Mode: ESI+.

spec = Spectrum(title=1, precursorMz=700.5720, z="1+", mz_values=[236.2370, 252.2683, 253.2720, 256.2628, 264.2683, 265.2724, 266.2780, 282.2793, 283.2835, 490.4974, 502.4984, 503.5019, 504.5129, 520.5090, 521.5141, 522.5115, 682.5625, 683.5673], intensity_values=[2, 12, 2, 2, 100, 23, 2, 15, 4, 2, 5, 2, 2, 16, 6, 2, 7, 3], label=["", "", "", "", "C18H34N+", "", "", "", "", "", "", "", "", "", "", "", "", ""])
-> HexCer 18:1;O2/16:0, C40H77NO8, [M+H]+; hexosylceramide by its class-specific fragments. Double-bond positions are not determined. It comes off at 624 s.

spec = Spectrum(title=2, precursorMz=565.5199, z="1+", mz_values=[95.0847, 97.1003, 109.1003, 111.1167, 121.1006, 123.1168, 125.0948, 135.1163, 139.1111, 149.1321, 153.1257, 163.1490, 177.1615, 247.2417, 265.2519, 266.2558, 282.2777, 310.3099], intensity_values=[11, 15, 16, 15, 19, 12, 14, 28, 11, 23, 13, 15, 11, 49, 100, 21, 16, 18], label=["C7H11+", "C7H13+", "C8H13+", "C8H15+", "C9H13+", "C9H15+", "C8H13O+", "C10H15+", "C9H15O+", "C11H17+", "C10H17O+", "", "", "C18H31+", "C18H33O+", "", "", ""])
-> The ion is C36H69O4+. Likely class: Fatty Acyls. Confidence 1.00. It comes off at 540 s.

spec = Spectrum(title=3, precursorMz=502.2905, z="1+", mz_values=[120.9651, 164.0082, 176.9957, 195.0034, 308.9421, 339.2896, 340.2915, 379.2811, 419.1853, 441.2342, 457.2019, 459.2474, 460.2519, 461.2549, 475.2142, 476.2157, 477.2172, 502.2953], intensity_values=[5, 3, 2, 12, 3, 34, 10, 3, 3, 12, 2, 100, 26, 5, 21, 7, 2, 11], label=["", "", "", "", "", "", "", "", "", "C21H39NaO6P+ (loss of C2H7NO)", "", "C21H41NaO7P+ (loss of C2H5N)", "", "", "", "", "", ""])
-> Likely formula C23H46NO7P ([M+Na]+, ion C23H46NNaO7P+). Likely class: Glycerophospholipids. Confidence 1.00. It comes off at 426 s.

spec = Spectrum(title=4, precursorMz=375.1304, z="1+", mz_values=[172.0849, 173.1098, 214.0997, 216.0760, 243.0879, 244.0943, 260.1031, 285.0973, 288.0811, 319.0920, 339.1072, 357.1191, 375.1330], intensity_values=[14, 5, 5, 10, 100, 17, 6, 24, 4, 14, 11, 18, 27], label=["", "", "", "C11H10N3O2+ (loss of C6H9NO4)", "C14H13NO3+•", "C12H12N4O2+•", "", "C14H13N4O3+ (loss of C3H6O3)", "", "C15H15N2O6+ (loss of C2H4N2)", "C17H15N4O4+ (loss of 2 H2O)", "", ""])
-> Likely formula C17H18N4O6 ([M+H]+, ion C17H19N4O6+). Likely class: Pteridines and derivatives. Confidence 0.96. It comes off at 201 s.
Chance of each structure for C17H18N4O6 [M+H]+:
- Cc1cc2nc3c(=O)[nH]c(=O)nc-3n(CC(O)C(O)C(=O)CO)c2cc1C (27%)
- Cc1cc2nc3c(=O)[nH]c(=O)nc-3n(CC3OC(O)C(O)C3O)c2cc1C (6%)
- none of these (67%)

spec = Spectrum(title=5, precursorMz=599.3183, z="1+", mz_values=[98.9835, 109.1001, 123.1157, 135.1149, 155.0094, 173.0225, 247.2469, 261.0412, 265.2484, 335.0736, 339.2889, 340.2918, 341.3007], intensity_values=[4, 3, 3, 2, 13, 3, 3, 4, 4, 2, 100, 21, 3], label=["H4O4P+", "", "", "", "C3H8O5P+", "", "", "", "", "", "C21H39O3+", "", ""])
-> Likely formula C27H51O12P ([M+H]+, ion C27H52O12P+). Likely class: Glycerophospholipids. Confidence 0.99. It comes off at 412 s.

spec = Spectrum(title=6, precursorMz=518.3254, z="1+", mz_values=[104.1074, 125.0004, 184.0721, 185.0767, 258.1122, 335.2491, 500.3166, 518.3257], intensity_values=[16, 6, 100, 6, 7, 4, 6, 21], label=["C5H14NO+", "", "C5H15NO4P+", "", "C15H16NO3+", "", "", "C26H49NO7P+ precursor"])
-> Lipid: LPC 18:3 (C26H48NO7P, [M+H]+). It comes off at 389 s.

spec = Spectrum(title=7, precursorMz=496.3401, z="1+", mz_values=[86.0957, 104.1064, 105.1105, 124.9988, 166.0613, 184.0728, 185.0757, 258.1090, 313.2725, 314.2756, 478.3285, 479.3329, 496.3401], intensity_values=[4, 21, 2, 8, 1, 100, 7, 3, 5, 1, 4, 1, 17], label=["C5H12N+", "C5H14NO+", "", "C2H6O4P+", "", "C5H15NO4P+", "", "", "C19H37O3+ (loss of C5H14NO4P)", "", "", "", "C24H51NO7P+ precursor"])
-> Lipid: LPC 16:0 (C24H50NO7P, [M+H]+). The spectrum gives chain length, not branching or attachment site. It comes off at 419 s.

spec = Spectrum(title=8, precursorMz=475.2977, z="1+", mz_values=[147.1152, 175.0161, 251.0465, 252.0508, 253.0544, 269.0524, 285.1753, 303.1844, 307.1088, 308.1155, 309.1128, 363.1725, 364.1752, 365.1757, 419.2341, 420.2390], intensity_values=[3, 3, 92, 17, 2, 2, 2, 3, 100, 14, 2, 89, 22, 3, 9, 3], label=["", "", "C12H12O4P+", "", "", "", "", "", "C16H20O4P+ (loss of C12H24)", "C16H21O4P+•", "", "", "", "", "C24H36O4P+ (loss of C4H8)", ""])
-> Likely formula C28H43O4P ([M+H]+, ion C28H44O4P+). Likely class: Organic phosphoric acids and derivatives. Confidence 0.90. It comes off at 490 s.
Chance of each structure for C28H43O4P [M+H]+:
- bis(2,4-ditert-butylphenyl) hydrogen phosphate, CC(C)(C)c1ccc(OP(=O)(O)Oc2ccc(C(C)(C)C)cc2C(C)(C)C)c(C(C)(C)C)c1 (30%)
- bis(2,6-ditert-butylphenyl) hydrogen phosphate, CC(C)(C)c1cccc(C(C)(C)C)c1OP(=O)(O)Oc1c(C(C)(C)C)cccc1C(C)(C)C (7%)
- CC(C)(C)CC(C)(C)c1ccc(OP(=O)(O)Oc2ccc(C(C)(C)CC(C)(C)C)cc2)cc1 (4%)
- bis(3,5-ditert-butylphenyl) hydrogen phosphate, CC(C)(C)c1cc(OP(=O)(O)Oc2cc(C(C)(C)C)cc(C(C)(C)C)c2)cc(C(C)(C)C)c1 (3%)
- none of these (56%)

spec = Spectrum(title=9, precursorMz=522.3558, z="1+", mz_values=[86.0959, 104.1062, 124.9989, 184.0730, 185.0760, 186.0752, 258.1121, 339.2898, 340.2951, 504.3442, 505.3493, 522.3555], intensity_values=[4, 16, 9, 100, 7, 1, 2, 4, 1, 5, 1, 22], label=["", "C5H14NO+", "C2H6O4P+", "C5H15NO4P+", "", "", "", "", "", "C26H51NO6P+ (loss of H2O)", "", "C26H53NO7P+ precursor"])
-> Fragments are those of a lysophosphatidylcholine. Mass fits LPC 18:1, C26H52NO7P, as [M+H]+. The chain is known only by its carbons and double bonds. It comes off at 429 s.

spec = Spectrum(title=10, precursorMz=520.3405, z="1+", mz_values=[86.0950, 87.1014, 104.1072, 105.1103, 124.9986, 184.0730, 185.0763, 199.0407, 258.1087, 337.2766, 502.3273, 503.3359, 520.3394], intensity_values=[4, 1, 23, 1, 13, 100, 8, 1, 2, 3, 4, 2, 18], label=["C5H12N+", "", "C5H14NO+", "", "C2H6O4P+", "C5H15NO4P+", "", "", "", "", "", "", "C26H51NO7P+ precursor"])
-> Lipid: LPC 18:2 (C26H50NO7P, [M+H]+). Double-bond position and branching are not determined. It comes off at 408 s.

spec = Spectrum(title=11, precursorMz=468.3094, z="1+", mz_values=[86.0956, 104.1063, 105.1084, 124.9989, 166.0629, 184.0729, 185.0766, 258.1120, 285.2430, 286.2491, 450.2977, 451.3039, 468.3090], intensity_values=[6, 18, 2, 8, 2, 100, 5, 3, 6, 1, 4, 1, 14], label=["C5H12N+", "C5H14NO+", "", "C2H6O4P+", "", "C5H15NO4P+", "", "", "", "", "", "", "C22H47NO7P+ precursor"])
-> [M+H]+ of LPC 14:0, C22H46NO7P (rule-based lipid annotation). Branching and the place of the chain on the backbone are not determined. It comes off at 384 s.

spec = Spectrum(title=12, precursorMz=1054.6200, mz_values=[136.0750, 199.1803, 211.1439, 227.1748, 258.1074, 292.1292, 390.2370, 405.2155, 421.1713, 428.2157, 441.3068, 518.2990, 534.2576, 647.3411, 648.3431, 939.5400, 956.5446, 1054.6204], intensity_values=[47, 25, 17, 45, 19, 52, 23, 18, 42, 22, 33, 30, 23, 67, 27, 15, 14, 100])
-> Unknown. It comes off at 303 s.

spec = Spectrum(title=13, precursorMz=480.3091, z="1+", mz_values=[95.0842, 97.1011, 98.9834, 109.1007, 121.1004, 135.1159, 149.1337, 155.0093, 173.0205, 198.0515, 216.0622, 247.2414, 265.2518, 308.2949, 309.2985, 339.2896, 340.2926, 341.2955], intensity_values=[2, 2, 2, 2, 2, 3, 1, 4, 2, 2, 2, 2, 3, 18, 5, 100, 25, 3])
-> Fragments are those of a lysophosphatidylethanolamine. Mass fits LPE 18:1, C23H46NO7P, as [M+H]+. The chain is known only by its carbons and double bonds. It comes off at 426 s.

spec = Spectrum(title=14, precursorMz=421.1710, z="1+", mz_values=[170.0708, 216.1101, 241.0734, 242.0827, 243.0862, 260.1017, 287.1131, 288.1170, 289.1295, 403.1615, 421.1707], intensity_values=[5, 10, 11, 7, 4, 6, 100, 20, 2, 4, 49], label=["C10H8N3+", "", "", "", "C12H11N4O2+ (loss of C7H14O5)", "C13H14N3O3+ (loss of C6H11NO4)", "C14H15N4O3+ (loss of C5H10O4)", "", "", "", "C19H25N4O7+ precursor"])
-> Likely formula C19H24N4O7 ([M+H]+, ion C19H25N4O7+). Likely class: Pteridines and derivatives. Confidence 0.94. It comes off at 209 s.
Chance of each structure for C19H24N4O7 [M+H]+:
- Cc1cc2nc3c(=O)[nH]c(=O)nc-3n(CC(O)C(O)C(O)CO)c2cc1CCCO (in silico) (8%)
- Cc1cc2nc3c(=O)n(C(C)O)c(=O)nc-3n(CC(O)C(O)C(O)CO)c2cc1C (4%)
- none of these (88%)

spec = Spectrum(title=15, precursorMz=497.2799, z="1+", mz_values=[267.1633, 273.1780, 285.1756, 303.1857, 304.1859, 321.1946, 441.2181, 442.2202, 497.2800], intensity_values=[4, 3, 8, 35, 7, 6, 25, 8, 100], label=["", "C14H26FN2S+", "", "C18H24FN2O+ (loss of C4H14N6OS)", "C14H22N7O+ (loss of C8H16FNOS)", "", "C18H30FN8O2S+ (loss of C4H8)", "", "C22H38FN8O2S+ precursor"])
-> Formula C22H37FN8O2S ([M+H]+), rings plus double bonds: 8. No structure assigned. It comes off at 490 s.

spec = Spectrum(title=16, precursorMz=369.3524, z="1+", mz_values=[81.0692, 93.0681, 95.0844, 105.0693, 107.0848, 109.1002, 119.0855, 121.0997, 123.1157, 133.0997, 135.1163, 147.1157, 149.1320, 161.1315, 175.1473, 215.1782, 243.2097, 369.3521], intensity_values=[15, 12, 25, 27, 24, 37, 20, 17, 15, 33, 39, 100, 18, 56, 28, 18, 12, 39], label=["C6H9+", "", "C7H11+", "C8H9+", "C8H11+", "C8H13+", "C9H11+", "C9H13+", "C9H15+", "C10H13+", "C10H15+", "C11H15+", "C11H17+", "C12H17+", "C13H19+ (loss of C14H26)", "C16H23+ (loss of C11H22)", "C18H27+ (loss of C9H18)", "C27H45+ precursor"])
-> The ion is C27H45+. Likely class: Steroids and steroid derivatives. Confidence 1.00. It comes off at 660 s.

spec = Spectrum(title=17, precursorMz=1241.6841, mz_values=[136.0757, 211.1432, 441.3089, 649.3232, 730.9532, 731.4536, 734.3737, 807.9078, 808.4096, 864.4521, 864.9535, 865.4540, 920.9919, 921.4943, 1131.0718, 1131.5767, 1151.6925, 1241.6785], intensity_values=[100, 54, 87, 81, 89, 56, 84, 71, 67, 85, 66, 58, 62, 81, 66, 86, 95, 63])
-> No annotation. It comes off at 316 s.

spec = Spectrum(title=18, precursorMz=454.2933, z="1+", mz_values=[71.0858, 81.0697, 85.1025, 95.0833, 98.9826, 123.1175, 155.0105, 173.0224, 239.2364, 275.1517, 282.2783, 283.2850, 313.2740, 314.2771, 315.2829], intensity_values=[2, 2, 2, 3, 3, 2, 4, 2, 3, 2, 20, 4, 100, 22, 2], label=["", "", "", "", "", "", "C3H8O5P+", "", "", "", "C18H36NO+ (loss of C3H9O6P)", "", "", "", ""])
-> LPE 16:0, C21H44NO7P, [M+H]+; lysophosphatidylethanolamine by its class-specific fragments. The spectrum gives chain length, not branching or attachment site. It comes off at 416 s.

spec = Spectrum(title=19, precursorMz=672.5399, z="1+", mz_values=[184.0736, 224.2370, 236.2363, 237.2423, 252.2677, 254.2475, 264.2687, 265.2723, 282.2779, 451.3333, 462.4663, 474.4649, 475.4664, 476.4854, 492.4799, 493.4811, 654.5319, 655.5248], intensity_values=[9, 12, 100, 19, 6, 16, 43, 6, 6, 3, 5, 7, 4, 3, 21, 6, 12, 4], label=["", "", "C16H30N+", "", "C17H34N+", "C16H32NO+", "", "", "C18H36NO+", "", "C31H60NO+", "C32H60NO+ (loss of C6H14O7)", "", "", "", "", "", ""])
-> Lipid: HexCer 32:1;O2 (C38H73NO8, [M+H]+). Sum composition; the individual chains are not resolved. It comes off at 590 s.

spec = Spectrum(title=20, precursorMz=524.3718, z="1+", mz_values=[86.0968, 104.1066, 105.1100, 124.9991, 184.0730, 185.0751, 258.1101, 341.3058, 342.3088, 506.3631, 507.3663, 524.3724], intensity_values=[2, 20, 2, 7, 100, 8, 3, 4, 1, 3, 1, 16], label=["", "C5H14NO+", "", "C2H6O4P+", "C5H15NO4P+", "", "", "", "", "", "", "C26H55NO7P+ precursor"])
-> Fragments are those of a lysophosphatidylcholine. Mass fits LPC 18:0, C26H54NO7P, as [M+H]+. Branching and the place of the chain on the backbone are not determined. It comes off at 459 s.

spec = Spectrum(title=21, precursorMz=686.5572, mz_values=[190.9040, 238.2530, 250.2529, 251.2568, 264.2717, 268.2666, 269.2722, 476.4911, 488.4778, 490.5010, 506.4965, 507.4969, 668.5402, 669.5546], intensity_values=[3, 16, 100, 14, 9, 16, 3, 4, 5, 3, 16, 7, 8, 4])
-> Unknown. It comes off at 608 s.

spec = Spectrum(title=22, precursorMz=491.2851, z="1+", mz_values=[70.0645, 120.0806, 126.0528, 136.0755, 137.0786, 183.1497, 199.1051, 211.1430, 233.1280, 234.1286, 261.1247, 262.1275, 281.1493, 282.1563, 344.1818, 378.2027, 379.2074, 491.2854], intensity_values=[23, 8, 6, 72, 8, 19, 7, 22, 100, 27, 40, 11, 52, 9, 9, 66, 17, 20], label=["C4H8N+", "C8H10N+", "", "C8H10NO+", "", "", "", "C11H19N2O2+", "C13H17N2O2+", "", "C17H15N3+•", "", "", "", "", "", "", "C25H39N4O6+ precursor"])
-> Likely formula C25H38N4O6 ([M+H]+, ion C25H39N4O6+). Likely class: Polypeptides. Confidence 0.99. It comes off at 225 s.
Chance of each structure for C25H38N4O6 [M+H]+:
- CCC(C)C(N)C(=O)N1CCCC1C(=O)NC(Cc1ccc(O)cc1)C(=O)NC(C(=O)O)C(C)C (in silico) (11%)
- CC(C)CC(N)C(=O)N1CCCC1C(=O)NC(Cc1ccc(O)cc1)C(=O)NC(C(=O)O)C(C)C (in silico) (8%)
- none of these (81%)

spec = Spectrum(title=23, precursorMz=338.3422, z="1+", mz_values=[83.0848, 93.0689, 95.0843, 97.0643, 97.1003, 100.0746, 107.0849, 109.1009, 111.0795, 114.0905, 121.0999, 125.0951, 128.1061, 135.1160, 139.1111, 149.1317, 321.3159, 338.3413], intensity_values=[68, 42, 58, 45, 81, 62, 53, 58, 48, 71, 79, 55, 63, 93, 55, 58, 70, 100], label=["C6H11+", "C7H9+", "C7H11+", "C6H9O+", "C7H13+", "C5H10NO+", "C8H11+", "C8H13+", "C7H11O+", "C6H12NO+", "C9H13+", "C8H13O+", "C7H14NO+", "C10H15+", "C9H15O+ (loss of C13H29N)", "C11H17+ (loss of C11H27NO)", "", "C22H44NO+ precursor"])
-> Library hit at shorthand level: FA 22:1 amide | C22H43NO | [M+H]+. Double-bond position and branching are not determined. Compound class: fatty acid amide. It comes off at 582 s.

spec = Spectrum(title=24, precursorMz=440.2770, z="1+", mz_values=[86.0964, 104.1074, 124.9966, 184.0723, 257.2106, 422.2664, 440.2764], intensity_values=[4, 18, 13, 100, 12, 6, 17], label=["C5H12N+", "C5H14NO+", "", "C5H15NO4P+", "C15H29O3+ (loss of C5H14NO4P)", "", "C20H43NO7P+ precursor"])
-> Fragments are those of a lysophosphatidylcholine. Mass fits LPC 12:0, C20H42NO7P, as [M+H]+. It comes off at 347 s.

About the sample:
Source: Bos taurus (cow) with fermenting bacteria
MS platform: maXis
This injection: material: milk with yogurt culture; extract: ethanol-water (19:1); method: C18 reverse phase, positive ESI, maXis Impact; brand: homemade (Horizon milk + Oikos yogurt)
Title: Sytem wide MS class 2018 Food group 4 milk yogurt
